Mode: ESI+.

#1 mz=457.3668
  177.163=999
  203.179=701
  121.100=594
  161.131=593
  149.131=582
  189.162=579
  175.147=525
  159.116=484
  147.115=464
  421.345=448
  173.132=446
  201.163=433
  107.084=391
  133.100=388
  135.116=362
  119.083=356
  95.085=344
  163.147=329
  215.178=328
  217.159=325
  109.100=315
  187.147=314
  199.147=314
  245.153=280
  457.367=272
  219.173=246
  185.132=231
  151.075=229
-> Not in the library, but it fragments like Soyaspongenol C (CC1(C)C=CC2(C)CCC3(C)C(=CCC4C5(C)CCC(O)C(C)(CO)C5CCC43C)C2C1) offset by +15.9949 = +O. Formula C30H48O3, [M+H]+. The link is tentative. Observed at 7.1 min.
Fragment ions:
457.367 C30H49O3+ precursor
219.173 C15H23O+
215.178 C16H23+
203.179 C15H23+
201.163 C15H21+
199.147 C15H19+
189.162 C14H21+
187.147 C14H19+
177.163 C13H21+
175.147 C13H19+
173.132 C13H17+
163.147 C12H19+
161.131 C12H17+
159.116 C12H15+
149.131 C11H17+
147.115 C11H15+
135.116 C10H15+
133.100 C10H13+
121.100 C9H13+
119.083 C9H11+
109.100 C8H13+
107.084 C8H11+
95.085 C7H11+

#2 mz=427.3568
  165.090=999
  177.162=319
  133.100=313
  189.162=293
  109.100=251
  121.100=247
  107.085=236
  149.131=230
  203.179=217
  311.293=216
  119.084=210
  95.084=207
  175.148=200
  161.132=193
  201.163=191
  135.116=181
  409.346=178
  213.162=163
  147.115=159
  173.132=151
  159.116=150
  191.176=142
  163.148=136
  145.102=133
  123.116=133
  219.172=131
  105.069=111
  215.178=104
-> The ion is C29H47O2+. (p = 0.99). Observed at 7.2 min.
Chance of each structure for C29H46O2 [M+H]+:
CC1(C)CCC23CCC4(C)C(CCC5C6(C)CCC(=O)C(C)(C)C6CCC54C)C2C1O3 (0.06)
CC1C(O)CCC2(C)C1CCC1(C)C2CC=C2C3CC(C)(C)CCC3(C=O)CCC21C (0.04)
C=C(C)C1CCC2(C=O)CCC3(C)C(CCC4C5(C)CCC(O)C(C)C5CCC43C)C12 (0.04)
other (0.86)
Fragment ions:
409.346 C29H45O+
311.293 C20H39O2+
219.172 C15H23O+
215.178 C16H23+
213.162 C16H21+
203.179 C15H23+
201.163 C15H21+
189.162 C14H21+
177.162 C13H21+
175.148 C13H19+
165.090 C10H13O2+
161.132 C12H17+
159.116 C12H15+
149.131 C11H17+
147.115 C11H15+
135.116 C10H15+
133.100 C10H13+
123.116 C9H15+
121.100 C9H13+
119.084 C9H11+
109.100 C8H13+
107.085 C8H11+
105.069 C8H9+
95.084 C7H11+

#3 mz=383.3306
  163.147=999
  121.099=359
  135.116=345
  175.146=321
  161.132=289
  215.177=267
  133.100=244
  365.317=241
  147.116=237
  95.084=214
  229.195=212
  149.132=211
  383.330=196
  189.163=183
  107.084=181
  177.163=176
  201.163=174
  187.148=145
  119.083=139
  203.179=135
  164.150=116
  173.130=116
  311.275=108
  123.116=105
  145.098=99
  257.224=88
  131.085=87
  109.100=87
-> The ion is C27H43O+. Class: Steroids and steroid derivatives. (p = 1.00). Observed at 7.3 min.
Fragment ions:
383.330 C27H43O+ precursor
365.317 C27H41+
257.224 C19H29+
215.177 C16H23+
203.179 C15H23+
201.163 C15H21+
189.163 C14H21+
177.163 C13H21+
175.146 C13H19+
173.130 C13H17+
163.147 C12H19+
161.132 C12H17+
149.132 C11H17+
147.116 C11H15+
135.116 C10H15+
133.100 C10H13+
131.085 C10H11+
123.116 C9H15+
121.099 C9H13+
109.100 C8H13+
107.084 C8H11+
95.084 C7H11+

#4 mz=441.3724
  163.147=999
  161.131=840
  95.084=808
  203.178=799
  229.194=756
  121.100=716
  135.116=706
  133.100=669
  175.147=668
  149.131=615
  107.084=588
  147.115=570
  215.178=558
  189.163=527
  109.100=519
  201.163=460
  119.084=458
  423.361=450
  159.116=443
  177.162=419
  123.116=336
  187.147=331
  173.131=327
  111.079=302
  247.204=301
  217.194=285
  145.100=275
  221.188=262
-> Level 2: Soyaspongenol C | C30H48O2 | [M+H]+ | CC1(C)C=CC2(C)CCC3(C)C(=CCC4C5(C)CCC(O)C(C)(CO)C5CCC43C)C2C1 A positional isomer or stereoisomer could give the same spectrum. Class: Lipids and lipid-like molecules / Prenol lipids. Observed at 7.3 min.
Fragment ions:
423.361 C30H47O+
247.204 C17H27O+
229.194 C17H25+
221.188 C15H25O+
217.194 C16H25+
215.178 C16H23+
203.178 C15H23+
201.163 C15H21+
189.163 C14H21+
187.147 C14H19+
177.162 C13H21+
175.147 C13H19+
173.131 C13H17+
163.147 C12H19+
161.131 C12H17+
159.116 C12H15+
149.131 C11H17+
147.115 C11H15+
145.100 C11H13+
135.116 C10H15+
133.100 C10H13+
123.116 C9H15+
121.100 C9H13+
119.084 C9H11+
111.079 C7H11O+
109.100 C8H13+
107.084 C8H11+
95.084 C7H11+

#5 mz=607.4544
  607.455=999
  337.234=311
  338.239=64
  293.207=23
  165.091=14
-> Unknown. Observed at 7.3 min.

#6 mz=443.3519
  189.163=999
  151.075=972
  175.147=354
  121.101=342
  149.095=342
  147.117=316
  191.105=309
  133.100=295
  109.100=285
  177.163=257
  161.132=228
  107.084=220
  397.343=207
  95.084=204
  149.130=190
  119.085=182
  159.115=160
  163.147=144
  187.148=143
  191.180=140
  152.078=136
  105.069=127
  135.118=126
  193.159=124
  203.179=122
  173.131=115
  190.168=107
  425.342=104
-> The ion is C29H47O3+. (p = 0.99). Observed at 7.6 min.
Fragment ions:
397.343 C28H45O+
203.179 C15H23+
191.105 C12H15O2+
189.163 C14H21+
177.163 C13H21+
175.147 C13H19+
173.131 C13H17+
163.147 C12H19+
161.132 C12H17+
159.115 C12H15+
151.075 C9H11O2+
149.130 C11H17+
149.095 C10H13O+
147.117 C11H15+
133.100 C10H13+
121.101 C9H13+
119.085 C9H11+
109.100 C8H13+
107.084 C8H11+
105.069 C8H9+
95.084 C7H11+

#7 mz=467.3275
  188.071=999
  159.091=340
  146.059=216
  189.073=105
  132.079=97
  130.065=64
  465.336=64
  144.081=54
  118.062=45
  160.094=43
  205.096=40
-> C29H42N2O3, seen as [M+H]+: FA 18:2 amide of tryptophan. The chain is known only by its carbons and double bonds. (N-acyl amide). Observed at 7.7 min.
Fragment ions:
205.096 C11H13N2O2+
159.091 C10H11N2+
146.059 C9H8NO+
132.079 C9H10N+

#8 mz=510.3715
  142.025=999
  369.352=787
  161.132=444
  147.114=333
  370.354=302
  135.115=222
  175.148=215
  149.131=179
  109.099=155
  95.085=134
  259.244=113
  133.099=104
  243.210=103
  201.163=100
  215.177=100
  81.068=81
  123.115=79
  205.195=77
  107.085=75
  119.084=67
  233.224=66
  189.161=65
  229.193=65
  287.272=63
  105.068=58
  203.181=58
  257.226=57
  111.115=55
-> Level 2: C29H52NO4P | [M+H]+ | CC(C)CCCC(C)C1CCC2C3CC=C4CC(OP(=O)(O)OCCN)CCC4(C)C3CCC12C. Observed at 7.9 min.
Fragment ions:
287.272 C21H35+
257.226 C19H29+
243.210 C18H27+
233.224 C17H29+
229.193 C17H25+
215.177 C16H23+
201.163 C15H21+
189.161 C14H21+
161.132 C12H17+
149.131 C11H17+
142.025 C2H9NO4P+
135.115 C10H15+
133.099 C10H13+
119.084 C9H11+
111.115 C8H15+
109.099 C8H13+
107.085 C8H11+
105.068 C8H9+
95.085 C7H11+
81.068 C6H9+

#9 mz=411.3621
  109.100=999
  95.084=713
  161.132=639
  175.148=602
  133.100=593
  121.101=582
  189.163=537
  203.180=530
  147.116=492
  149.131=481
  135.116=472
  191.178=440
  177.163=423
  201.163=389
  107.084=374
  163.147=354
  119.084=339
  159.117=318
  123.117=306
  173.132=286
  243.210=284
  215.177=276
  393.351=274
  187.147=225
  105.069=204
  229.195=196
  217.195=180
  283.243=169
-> The ion is C29H47O+. (p = 0.99). Observed at 8.1 min.
Chance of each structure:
CC(C)=CCCC(C)(O)C1CCC2C1C(O)CC1C2(C)CCC2C(C)(C)C(O)CCC21C as [M+H-2H2O]+ (0.10)
CC1(C)CCC2CCC3(C)C(=CCC4C5(C)CCC(=O)C(C)(C)C5CCC43C)C2C1 as [M+H]+ (0.05)
other (0.85)
Fragment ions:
243.210 C18H27+
215.177 C16H23+
201.163 C15H21+
191.178 C14H23+
189.163 C14H21+
187.147 C14H19+
177.163 C13H21+
175.148 C13H19+
163.147 C12H19+
161.132 C12H17+
149.131 C11H17+
147.116 C11H15+
135.116 C10H15+
133.100 C10H13+
123.117 C9H15+
121.101 C9H13+
119.084 C9H11+
109.100 C8H13+
107.084 C8H11+
105.069 C8H9+
95.084 C7H11+

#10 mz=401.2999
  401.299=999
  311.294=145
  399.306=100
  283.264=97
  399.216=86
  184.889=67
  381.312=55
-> Unassigned. Observed at 9.3 min.

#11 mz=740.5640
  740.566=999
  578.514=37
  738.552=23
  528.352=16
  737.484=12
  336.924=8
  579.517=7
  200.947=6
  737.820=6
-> Unknown. Observed at 9.3 min.

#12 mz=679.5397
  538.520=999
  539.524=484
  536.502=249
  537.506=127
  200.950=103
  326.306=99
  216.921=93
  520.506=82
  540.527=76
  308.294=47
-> [M+H]+ of PE-Cer 34:0;O3, C36H75N2O7P. (p = 0.95). Observed at 9.7 min.
Fragment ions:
536.502 C34H66NO3+
520.506 C34H66NO2+

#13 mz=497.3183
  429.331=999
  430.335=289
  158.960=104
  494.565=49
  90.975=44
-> Unknown. Observed at 9.8 min.

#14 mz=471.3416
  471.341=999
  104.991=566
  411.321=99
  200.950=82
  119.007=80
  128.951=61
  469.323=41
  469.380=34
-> Unknown. Observed at 10.1 min.

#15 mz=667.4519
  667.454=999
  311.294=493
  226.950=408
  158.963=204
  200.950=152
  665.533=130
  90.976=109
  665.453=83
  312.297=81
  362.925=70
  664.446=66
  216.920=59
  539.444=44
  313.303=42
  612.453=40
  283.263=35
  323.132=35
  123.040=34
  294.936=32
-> Not annotated. Observed at 10.5 min.

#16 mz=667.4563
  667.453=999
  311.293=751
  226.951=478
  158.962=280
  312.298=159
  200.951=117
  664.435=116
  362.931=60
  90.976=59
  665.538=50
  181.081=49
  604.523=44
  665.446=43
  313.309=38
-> Not annotated. Observed at 10.5 min.

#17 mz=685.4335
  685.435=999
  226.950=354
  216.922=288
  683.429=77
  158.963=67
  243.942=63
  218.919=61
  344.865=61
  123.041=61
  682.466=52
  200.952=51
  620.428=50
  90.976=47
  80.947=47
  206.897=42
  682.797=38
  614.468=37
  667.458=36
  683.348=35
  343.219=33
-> Unknown. Observed at 10.5 min.

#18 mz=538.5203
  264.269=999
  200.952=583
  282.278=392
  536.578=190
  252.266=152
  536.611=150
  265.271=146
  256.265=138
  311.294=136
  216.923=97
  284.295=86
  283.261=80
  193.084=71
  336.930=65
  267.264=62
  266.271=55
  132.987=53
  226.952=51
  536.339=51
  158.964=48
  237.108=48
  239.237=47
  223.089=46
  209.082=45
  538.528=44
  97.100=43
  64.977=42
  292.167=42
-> Lipid: Cer 18:1;O2/16:0 (C34H67NO3, [M+H]+). Observed at 10.6 min.
Fragment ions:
311.294 C20H39O2+
283.261 C18H35O2+
282.278 C18H36NO+
267.264 C18H35O+
252.266 C17H34N+
97.100 C7H13+

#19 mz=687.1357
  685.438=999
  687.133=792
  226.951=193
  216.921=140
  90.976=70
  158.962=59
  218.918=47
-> No confident match or formula. Observed at 10.7 min.

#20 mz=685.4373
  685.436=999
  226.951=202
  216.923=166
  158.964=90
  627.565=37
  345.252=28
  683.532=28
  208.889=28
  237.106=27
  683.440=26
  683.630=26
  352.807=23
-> Not annotated. Observed at 10.8 min.

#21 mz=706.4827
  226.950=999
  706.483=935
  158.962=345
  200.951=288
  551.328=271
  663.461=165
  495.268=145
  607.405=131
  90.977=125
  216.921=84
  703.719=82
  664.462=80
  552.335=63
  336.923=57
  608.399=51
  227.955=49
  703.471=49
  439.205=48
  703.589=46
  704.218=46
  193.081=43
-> No annotation. Observed at 10.9 min.

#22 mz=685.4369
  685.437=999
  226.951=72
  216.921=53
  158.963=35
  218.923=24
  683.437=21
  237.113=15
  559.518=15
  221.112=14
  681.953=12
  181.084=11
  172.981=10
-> No confident match or formula. Observed at 11.4 min.

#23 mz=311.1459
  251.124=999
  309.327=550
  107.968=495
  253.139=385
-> The ion is C14H24NaO6+. (p = 0.90). Observed at 11.6 min.
Fragment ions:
253.139 C12H22NaO4+
251.124 C12H20NaO4+

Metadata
Species: Mus musculus
MS platform: maXis
Extract: 50% methanol
Material: feces
Sex: female
Treatment: Salmonella infection
Method: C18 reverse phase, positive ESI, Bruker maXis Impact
Time: day 10
Health: healthy
Study: SEED - Mouse Fecal Samples
Keywords: mouse, fecal, CMI, SEED
